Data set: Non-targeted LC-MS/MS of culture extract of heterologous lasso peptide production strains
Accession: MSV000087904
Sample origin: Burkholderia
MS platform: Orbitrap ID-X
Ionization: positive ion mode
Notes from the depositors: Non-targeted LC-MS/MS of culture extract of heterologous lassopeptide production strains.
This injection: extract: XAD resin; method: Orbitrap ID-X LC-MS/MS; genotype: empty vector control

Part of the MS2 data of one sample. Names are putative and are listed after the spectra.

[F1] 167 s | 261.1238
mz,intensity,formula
70.065,999,C4H8N+ pyrrolinium (proline/pyrrolidine immonium)
86.096,88,
91.054,47,
98.060,272,C5H8NO+
107.049,375,C7H7O+ hydroxybenzyl
113.071,80,C5H9N2O+
119.049,69,C8H7O+
120.081,60,
136.076,721,C8H10NO+ tyrosine immonium
154.074,60,
155.082,112,C7H11N2O2+ (piece *C1N=C(O)C2CCCN2C1=O)
261.125,68,C14H17N2O3+ precursor
[F2] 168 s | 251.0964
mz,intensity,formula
99.026,42,C5H7S+
179.051,144,C8H9N3S+•
183.059,79,C8H11N2OS+ (C3H4N2 lost)
192.059,110,C9H10N3S+ (C2H5NO lost)
210.070,754,C9H12N3OS+ (C2H3N lost)
220.078,252,C10H12N4S+•
251.097,999,C11H15N4OS+ precursor
[F3] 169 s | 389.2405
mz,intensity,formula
70.065,618,C4H8N+
72.081,719,C4H10N+
84.044,83,C4H6NO+
84.081,331,C5H10N+
86.096,929,C5H12N+
101.071,128,C4H9N2O+
129.102,999,C6H13N2O+
173.129,968,C8H17N2O2+
175.120,117,C6H15N4O2+
187.144,460,C9H19N2O2+
189.124,273,C8H17N2O3+
201.124,179,C9H17N2O3+
215.139,126,C10H19N2O3+
240.135,245,C11H18N3O3+
[F4] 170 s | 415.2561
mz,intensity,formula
70.065,999,C4H8N+
72.081,193,C4H10N+
86.096,77,C5H12N+
183.149,988,C10H19N2O+
185.165,100,C10H21N2O+
205.118,73,C8H17N2O4+
211.144,467,C11H19N2O2+
213.160,42,C11H21N2O2+
310.213,74,C16H28N3O3+
[F5] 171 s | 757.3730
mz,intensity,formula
157.097,999,C7H13N2O2+
185.092,357,C8H13N2O3+
199.108,141,C9H15N2O3+
227.103,418,C10H15N2O4+
282.145,175,
324.156,204,
340.187,148,C16H26N3O5+
411.188,531,
496.275,108,
524.271,464,
573.286,231,C24H41N6O10+
638.313,127,C28H44N7O10+
670.339,141,C29H48N7O11+ (C3H5NO2 lost)
757.372,556,C32H53N8O13+ precursor
[F6] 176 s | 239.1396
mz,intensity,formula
72.081,504,C4H10N+
89.107,59,C4H13N2+
151.039,999,C8H7O3+ (C4H12N2 lost)
222.112,107,C12H16NO3+ (NH3 lost)
[F7] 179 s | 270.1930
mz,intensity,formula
60.056,47,
70.065,999,C4H8N+
86.096,68,C5H12N+
98.060,98,C5H8NO+
112.087,158,C5H10N3+
115.087,60,C5H11N2O+
138.128,85,C9H16N+
140.082,51,C6H10N3O+
157.108,325,C6H13N4O+
183.149,175,C10H19N2O+ (C2H5N3O lost)
225.171,54,C11H21N4O+ (CH3NO lost)
242.198,132,C11H24N5O+ (CO lost)
[F8] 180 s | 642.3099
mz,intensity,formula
86.096,263,C5H12N+
116.071,49,C5H10NO2+
167.082,95,C8H11N2O2+
184.108,156,C8H14N3O2+
195.077,46,C9H11N2O3+
196.061,48,
212.103,999,C9H14N3O3+
213.087,84,C9H13N2O4+
230.114,66,
310.140,68,C14H20N3O5+
327.167,858,C14H23N4O5+
[F9] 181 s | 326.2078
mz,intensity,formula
70.065,999,C4H8N+
86.096,56,C5H12N+
116.071,212,C5H10NO2+
183.149,405,C10H19N2O+
211.144,72,C11H19N2O2+
[F10] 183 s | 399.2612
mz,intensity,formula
70.065,957,C4H8N+
72.081,89,C4H10N+
86.096,293,C5H12N+
169.134,999,C9H17N2O+
183.150,136,C10H19N2O+
185.165,86,C10H21N2O+
197.129,441,C10H17N2O2+
203.139,143,C9H19N2O3+
211.145,42,C11H19N2O2+
310.213,46,C16H28N3O3+ (C3H7NO2 lost)
[F11] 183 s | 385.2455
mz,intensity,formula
70.065,999,C4H8N+
72.081,124,C4H10N+
86.096,85,C5H12N+
175.108,61,C7H15N2O3+
183.149,776,C10H19N2O+
185.165,83,C10H21N2O+
211.144,283,C11H19N2O2+
[F12] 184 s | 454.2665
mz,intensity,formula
70.065,999,C4H8N+
86.096,131,C5H12N+
127.087,359,C6H11N2O+
155.082,606,C7H11N2O2+
183.149,506,C10H19N2O+
203.139,106,C9H19N2O3+
211.144,241,C11H19N2O2+
252.135,120,C12H18N3O3+
268.166,98,C13H22N3O3+
300.192,340,C14H26N3O4+
337.223,178,C17H29N4O3+
357.213,84,C16H29N4O5+ (C5H7NO lost)
365.218,99,C18H29N4O4+ (C3H7NO2 lost)
454.266,138,C21H36N5O6+ precursor
[F13] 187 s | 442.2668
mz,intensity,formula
70.065,894,C4H8N+
72.081,109,C4H10N+
86.096,153,C5H12N+
127.087,40,C6H11N2O+
143.118,182,C7H15N2O+
169.134,999,C9H17N2O+
171.113,63,C8H15N2O2+
189.123,62,C8H17N2O3+
197.129,278,C10H17N2O2+
254.150,293,C12H20N3O3+
339.239,93,C17H31N4O3+
367.234,48,C18H31N4O4+ (C2H5NO2 lost)
442.264,61,C20H36N5O6+ precursor
[F14] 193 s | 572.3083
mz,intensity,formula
86.096,163,C5H12N+
98.060,868,C5H8NO+
126.055,562,C6H8NO2+
136.076,137,C8H10NO+
167.118,226,C9H15N2O+
169.134,999,C9H17N2O+
195.113,372,C10H15N2O2+
197.128,593,C10H17N2O2+
281.150,173,C14H21N2O4+
294.182,194,C15H24N3O3+
312.193,116,C15H26N3O4+
378.204,405,C19H28N3O5+
475.255,800,C24H35N4O6+ (C5H7NO lost)
572.308,368,C29H42N5O7+ precursor
[F15] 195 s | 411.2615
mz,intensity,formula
70.065,489,C4H8N+
72.081,110,C4H10N+
116.071,270,C5H10NO2+
169.134,999,C9H17N2O+
197.129,697,C10H17N2O2+
215.140,224,C10H19N2O3+
296.198,199,C15H26N3O3+
[F16] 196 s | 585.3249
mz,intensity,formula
86.096,263,C5H12N+
131.118,111,C6H15N2O+
157.109,47,C6H13N4O+
199.108,264,C9H15N2O3+
211.156,81,C10H19N4O+
225.124,55,C11H17N2O3+
227.103,424,C10H15N2O4+
229.119,169,C10H17N2O4+
242.150,114,C11H20N3O3+
247.129,41,C10H19N2O5+
344.182,999,C15H26N3O6+
[F17] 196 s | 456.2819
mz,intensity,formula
70.065,908,C4H8N+
72.081,55,C4H10N+
86.096,192,C5H12N+
143.118,169,C7H15N2O+
169.133,999,C9H17N2O+
171.113,63,C8H15N2O2+
183.149,81,C10H19N2O+
197.128,289,C10H17N2O2+
211.144,56,C11H19N2O2+
226.119,78,C10H16N3O3+
254.150,375,C12H20N3O3+
339.239,137,C17H31N4O3+
367.234,85,C18H31N4O4+ (C3H7NO2 lost)
456.282,73,C21H38N5O6+ precursor
[F18] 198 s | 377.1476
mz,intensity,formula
69.033,130,C4H5O+
99.044,58,C5H7O2+
172.087,96,C10H10N3+
216.077,60,C11H10N3O2+
243.088,999,C12H11N4O2+ (piece *n1c2nc(=O)[nH]c(=O)c-2nc2cc(C)c(C)cc21)
377.146,265,C17H21N4O6+ precursor
[F19] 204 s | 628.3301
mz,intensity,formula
127.087,68,C6H11N2O+
155.082,222,C7H11N2O2+
159.077,40,C6H11N2O3+
186.124,145,C8H16N3O2+
187.072,59,C7H11N2O4+
197.129,51,C10H17N2O2+
243.135,180,
256.130,61,C11H18N3O4+
284.125,462,
302.135,55,
318.167,46,
397.210,44,
415.220,999,C18H31N4O7+
[F20] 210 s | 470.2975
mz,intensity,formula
70.065,958,C4H8N+
72.081,158,C4H10N+
86.096,616,C5H12N+
129.102,106,C6H13N2O+
130.050,470,C5H8NO3+
147.077,815,C5H11N2O3+
169.134,166,C9H17N2O+
183.150,999,C10H19N2O+
197.129,103,C10H17N2O2+
199.181,115,C11H23N2O+
211.145,629,C11H19N2O2+
260.161,493,C11H22N3O4+
286.177,231,C13H24N3O4+
324.229,161,C17H30N3O3+

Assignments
F1 (261.1238): Neutral formula C14H16N2O3 ([M+H]+); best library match cyclo(tyrosyl-prolyl), SMILES C1CCC2C(O)=NC(Cc3ccc(O)cc3)C(=O)N12.
F2 (251.0964): The ion is C11H15N4OS+.
F3 (389.2405): C17H33N4O6+; most likely C17H32N4O6 as [M+H]+. No structure assigned.
F4 (415.2561): C19H35N4O6+; most likely C19H34N4O6 as [M+H]+. No structure assigned. Class: Polypeptides.
Ranked candidates for C19H34N4O6 [M+H]+: CCC(C)C(NC(=O)C1CCCN1)C(=O)NC(C(=O)NC(CO)C(=O)O)C(C)C (in silico) 0.12; CC(C)CC(NC(=O)C1CCCN1)C(=O)NC(C(=O)NC(CO)C(=O)O)C(C)C (in silico) 0.05; other 0.83
F5 (757.3730): C32H53N8O13+; most likely C32H52N8O13 as [M+H]+. No structure assigned.
F6 (239.1396): C12H19N2O3+; most likely C12H18N2O3 as [M+H]+. No structure assigned.
Ranked candidates for C12H18N2O3 [M+H]+: COc1cc(C(=O)NCCCCN)ccc1O (in silico) 0.21; other 0.79
F7 (270.1930): The ion is C12H24N5O2+.
F8 (642.3099): The ion is C27H44N7O11+. Class: Polypeptides.
F9 (326.2078): C16H28N3O4+; most likely C16H27N3O4 as [M+H]+. No structure assigned.
Ranked candidates for C16H27N3O4 [M+H]+: Pro-Ile-Pro, CCC(C)C(NC(=O)C1CCCN1)C(=O)N1CCCC1C(=O)O 0.15; Ile-Pro-Pro, CCC(C)C(N)C(=O)N1CCCC1C(=O)N1CCCC1C(=O)O 0.08; Pro-Leu-Pro, CC(C)CC(NC(=O)C1CCCN1)C(=O)N1CCCC1C(=O)O 0.07; other 0.70
F10 (399.2612): C19H35N4O5+; most likely C19H34N4O5 as [M+H]+. No structure assigned. Class: Polypeptides.
F11 (385.2455): C18H33N4O5+; most likely C18H32N4O5 as [M+H]+. No structure assigned. Class: Polypeptides.
Ranked candidates for C18H32N4O5 [M+H]+: CCC(C)C(NC(=O)C1CCCN1)C(=O)NC(C(=O)NCC(=O)O)C(C)C (in silico) 0.14; CC(C)CC(NC(=O)C1CCCN1)C(=O)NC(C(=O)NCC(=O)O)C(C)C (in silico) 0.07; other 0.79
F12 (454.2665): C21H36N5O6+; most likely C21H35N5O6 as [M+H]+. No structure assigned.
Ranked candidates for C21H35N5O6 [M+H]+: CC(C)CC(NC(=O)C1CCCN1C(=O)CNC(=O)C1CCCN1)C(=O)NC(C)C(=O)O (in silico) 0.08; CCC(C)C(NC(=O)C1CCCN1C(=O)CNC(=O)C1CCCN1)C(=O)NC(C)C(=O)O (in silico) 0.05; other 0.87
F13 (442.2668): C20H36N5O6+; most likely C20H35N5O6 as [M+H]+. No structure assigned. Class: Polypeptides.
Ranked candidates for C20H35N5O6 [M+H]+: CC(C)CC(NC(=O)CNC(=O)C(NC(=O)C1CCCN1)C(C)C)C(=O)NCC(=O)O (in silico) 0.09; CCC(C)C(NC(=O)CNC(=O)C(NC(=O)C1CCCN1)C(C)C)C(=O)NCC(=O)O (in silico) 0.03; other 0.88
F14 (572.3083): C29H42N5O7+; most likely C29H41N5O7 as [M+H]+. No structure assigned. Class: Polypeptides.
F15 (411.2615): C20H35N4O5+; most likely C20H34N4O5 as [M+H]+. No structure assigned. Class: Polypeptides.
Ranked candidates for C20H34N4O5 [M+H]+: CC(C)C(N)C(=O)N1CCCC1C(=O)NC(C(=O)N1CCCC1C(=O)O)C(C)C (in silico) 0.21; Pro-Val-Val-Pro, CC(C)C(NC(=O)C1CCCN1)C(=O)NC(C(=O)N1CCCC1C(=O)O)C(C)C 0.04; other 0.75
F16 (585.3249): C26H45N6O9+; most likely C26H44N6O9 as [M+H]+. No structure assigned. Class: Carboxylic acids and derivatives.
Ranked candidates for C26H44N6O9 [M+H]+: CC(C)CC(N)C(=O)NC(CCC(N)=O)C(=O)N1CCCC1C(=O)NC(CCC(=O)O)C(=O)NC(C(=O)O)C(C)C (in silico) 0.11; CCC(C)C(N)C(=O)NC(CCC(N)=O)C(=O)N1CCCC1C(=O)NC(CCC(=O)O)C(=O)NC(C(=O)O)C(C)C (in silico) 0.07; other 0.82
F17 (456.2819): C21H38N5O6+; most likely C21H37N5O6 as [M+H]+. No structure assigned. Class: Polypeptides.
F18 (377.1476): C17H20N4O6, seen as [M+H]+. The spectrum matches Riboflavin, Cc1cc2nc3c(=O)[nH]c(=O)nc-3n(CC(O)C(O)C(O)CO)c2cc1C (MSI level 2).
F19 (628.3301): C27H46N7O10+; most likely C27H45N7O10 as [M+H]+. No structure assigned.
Ranked candidates for C27H45N7O10 [M+H]+: CCC(C)C(NC(=O)C(CCC(=O)O)NC(=O)CNC(=O)C1CCCN1C(=O)C(NC(=O)C(N)CC(N)=O)C(C)C)C(=O)O (in silico) 0.08; CC(C)CC(NC(=O)C(CCC(=O)O)NC(=O)CNC(=O)C1CCCN1C(=O)C(NC(=O)C(N)CC(N)=O)C(C)C)C(=O)O (in silico) 0.03; other 0.89
F20 (470.2975): C22H40N5O6+; most likely C22H39N5O6 as [M+H]+. No structure assigned.
